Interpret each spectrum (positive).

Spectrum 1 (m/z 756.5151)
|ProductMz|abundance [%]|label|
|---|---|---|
|95.085|12|C7H11+|
|97.101|6|C7H13+|
|109.101|7|C8H13+|
|113.096|16|C7H13O+|
|121.101|7|C9H13+|
|135.117|19|C10H15+|
|149.096|13|C10H13O+|
|165.127|33|C11H17O+|
|181.122|11|C11H17O2+|
|184.073|99|C5H15NO4P+|
|238.120|8|C9H21NO4P+|
|265.252|14|C18H33O+|
|277.216|10|C18H29O2+|
|320.259|6|C20H34NO2+|
|339.288|22|C21H39O3+|
|351.252|6|C21H35O4+|
|519.403|66|C32H55O5+|
|615.497|100|C39H67O5+ (C2H8NO4P lost)|
Annotation?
Composition C41H75NO9P+; not identified further. It comes off at 2426 s.

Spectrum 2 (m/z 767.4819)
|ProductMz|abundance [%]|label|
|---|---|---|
|120.966|46||
|195.002|9|C3H9NaO6P+|
|309.242|69|C19H33O3+|
|311.257|9||
|331.224|25|C19H32NaO3+|
|337.273|8|C21H37O3+|
|339.289|78|C21H39O3+|
|361.271|9||
|429.200|100||
|431.216|18||
|457.231|14||
|459.247|50||
|626.522|6||
What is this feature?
Likely formula C40H73O10P ([M+Na]+, ion C40H73NaO10P+). It comes off at 2507 s.

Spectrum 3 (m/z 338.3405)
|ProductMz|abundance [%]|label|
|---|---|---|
|95.085|8|C7H11+|
|97.101|11|C7H13+|
|100.076|4|C5H10NO+|
|109.101|7|C8H13+|
|111.117|8|C8H15+|
|114.091|7|C6H12NO+|
|121.101|4|C9H13+|
|123.117|5|C9H15+|
|125.096|3|C8H13O+|
|128.107|6|C7H14NO+|
|135.117|6|C10H15+|
|142.122|4|C8H16NO+ (C14H28 lost)|
|149.132|6|C11H17+ (C11H27NO lost)|
|156.138|3|C9H18NO+ (C13H26 lost)|
|163.148|4|C12H19+ (C10H25NO lost)|
|303.304|18|C22H39+ (H2O + NH3 lost)|
|321.314|18|C22H41O+ (NH3 lost)|
|338.341|100|precursor|
Annotation?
FA 22:1 amide, C22H43NO, [M+H]+ (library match). Double-bond position and branching are not determined. It comes off at 2474 s.

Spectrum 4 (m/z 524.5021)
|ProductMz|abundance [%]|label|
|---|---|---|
|95.085|5|C7H11+|
|97.065|4|C6H9O+|
|97.101|5|C7H13+|
|99.091|5||
|107.085|4|C8H11+|
|109.101|4|C8H13+|
|121.101|4|C9H13+|
|123.116|7|C9H15+|
|140.143|5|C9H18N+|
|155.118|4||
|240.195|6|C14H26NO2+|
|268.299|15|C18H38N+|
|296.330|19|C20H42N+|
|300.325|4|C19H42NO+|
|324.361|7|C22H46N+|
|506.493|9|C33H64NO2+ (H2O lost)|
|506.569|6||
|524.502|100|precursor|
Annotation?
Tentative composition C33H66NO3+. It comes off at 2475 s.

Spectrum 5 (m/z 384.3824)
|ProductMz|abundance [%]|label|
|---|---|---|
|103.075|10|C5H11O2+|
|272.294|10|C17H38NO+ (C7H12O lost)|
|298.308|6|C19H40NO+ (C5H10O lost)|
|323.330|84|C22H43O+ (C2H7NO lost)|
|324.361|22|C22H46N+ (C2H4O2 lost)|
|338.341|5|C22H44NO+ (C2H6O lost)|
|354.371|11|C23H48NO+ (CH2O lost)|
|366.372|100|C24H48NO+ (H2O lost)|
|384.383|67|precursor|
Identity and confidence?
Likely formula C24H49NO2 ([M+H]+, ion C24H50NO2+). It comes off at 2500 s.

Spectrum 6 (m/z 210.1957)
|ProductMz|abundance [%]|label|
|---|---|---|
|96.081|5|C6H10N+ (C6H14N2 lost)|
|98.096|20|C6H12N+ (C6H12N2 lost)|
|113.107|15|C6H13N2+ (C6H11N lost)|
|138.127|50|C9H16N+ (C3H8N2 lost)|
|153.138|100|C9H17N2+ (C3H7N lost)|
|193.169|8|C12H21N2+ (NH3 lost)|
|210.196|22|precursor|
Which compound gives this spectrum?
Likely formula C12H23N3 ([M+H]+, ion C12H24N3+). It comes off at 2444 s.

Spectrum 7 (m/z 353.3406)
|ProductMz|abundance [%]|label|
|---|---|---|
|95.085|47|C7H11+|
|97.065|7|C6H9O+|
|97.101|31|C7H13+|
|99.081|8|C6H11O+|
|107.085|7|C8H11+|
|109.101|48|C8H13+|
|111.117|21|C8H15+|
|121.101|14|C9H13+|
|123.117|33|C9H15+|
|125.133|8|C9H17+|
|135.116|16|C10H15+|
|137.132|16|C10H17+|
|149.132|15|C11H17+|
|151.147|11|C11H19+|
|163.148|6|C12H19+ (C11H26O2 lost)|
|295.300|5|C20H39O+ (C3H6O lost)|
|335.330|100|C23H43O+ (H2O lost)|
|336.324|10||
Which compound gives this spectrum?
Likely formula C23H44O2 ([M+H]+, ion C23H45O2+). It comes off at 2428 s.

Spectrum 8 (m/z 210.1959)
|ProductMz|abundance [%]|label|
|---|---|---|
|96.081|4|C6H10N+ (C6H14N2 lost)|
|98.096|19|C6H12N+ (C6H12N2 lost)|
|113.107|13|C6H13N2+ (C6H11N lost)|
|138.127|44|C9H16N+ (C3H8N2 lost)|
|153.138|100|C9H17N2+ (C3H7N lost)|
|193.169|8|C12H21N2+ (NH3 lost)|
|210.196|21|precursor|
Annotation?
Likely formula C12H23N3 ([M+H]+, ion C12H24N3+). It comes off at 2505 s.

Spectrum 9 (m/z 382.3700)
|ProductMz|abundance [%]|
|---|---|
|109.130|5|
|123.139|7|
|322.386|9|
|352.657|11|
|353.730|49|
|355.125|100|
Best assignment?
No confident match or formula. It comes off at 2504 s.

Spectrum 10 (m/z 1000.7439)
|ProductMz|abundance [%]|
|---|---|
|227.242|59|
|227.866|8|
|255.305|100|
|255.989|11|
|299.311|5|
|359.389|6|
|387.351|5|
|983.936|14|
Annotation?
Unknown. It comes off at 2456 s.

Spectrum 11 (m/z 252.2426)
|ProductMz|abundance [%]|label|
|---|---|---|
|98.096|5|C6H12N+ (C9H18N2 lost)|
|138.127|9|C9H16N+ (C6H14N2 lost)|
|140.143|100|C9H18N+ (C6H12N2 lost)|
|153.138|48|C9H17N2+ (C6H13N lost)|
|155.154|5|C9H19N2+ (C6H11N lost)|
|180.174|14|C12H22N+ (C3H8N2 lost)|
|195.185|18|C12H23N2+ (C3H7N lost)|
|252.243|23|precursor|
Best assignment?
Likely formula C15H29N3 ([M+H]+, ion C15H30N3+). It comes off at 2475 s.

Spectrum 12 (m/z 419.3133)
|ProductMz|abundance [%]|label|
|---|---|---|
|95.085|4|C7H11+|
|97.101|4|C7H13+|
|109.101|6|C8H13+|
|121.028|6|C7H5O2+|
|123.117|9|C9H15+|
|135.080|5|C9H11O+|
|149.023|92|C8H5O3+|
|149.059|100|C9H9O2+|
|161.096|11|C11H13O+|
|179.106|21|C11H15O2+|
|401.341|13||
Which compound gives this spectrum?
Likely formula C26H42O4 ([M+H]+, ion C26H43O4+). Class: Benzene and substituted derivatives. It comes off at 2461 s.
Chance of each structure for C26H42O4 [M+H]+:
- Diisononyl phthalate, CC(C)CCCCCCOC(=O)c1ccccc1C(=O)OCCCCCCC(C)C: 24%
- 2-(16-methylheptadecoxycarbonyl)benzoic acid, CC(C)CCCCCCCCCCCCCCCOC(=O)c1ccccc1C(=O)O: 7%
- 2-octadecoxycarbonylbenzoic acid, CCCCCCCCCCCCCCCCCCOC(=O)c1ccccc1C(=O)O: 6%
- Octyl decyl phthalate, CCCCCCCCCCOC(=O)c1ccccc1C(=O)OCCCCCCCC: 4%
- bis(2,3-dimethylheptan-2-yl) benzene-1,2-dicarboxylate, CCCCC(C)C(C)(C)OC(=O)c1ccccc1C(=O)OC(C)(C)C(C)CCCC: 3%
- not listed: 56%

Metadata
Organism or sample type: Homo sapiens
Instrument: LTQ Orbitrap Velos
Study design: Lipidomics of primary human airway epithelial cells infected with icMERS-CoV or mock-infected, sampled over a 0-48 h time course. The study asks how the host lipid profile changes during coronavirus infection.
Sample: treatment: mock infection; time: 0 h; material: primary human airway epithelial cells; method: lipidomics LC-MS/MS positive mode, HSS T3 column, LTQ Orbitrap Velos
Dataset: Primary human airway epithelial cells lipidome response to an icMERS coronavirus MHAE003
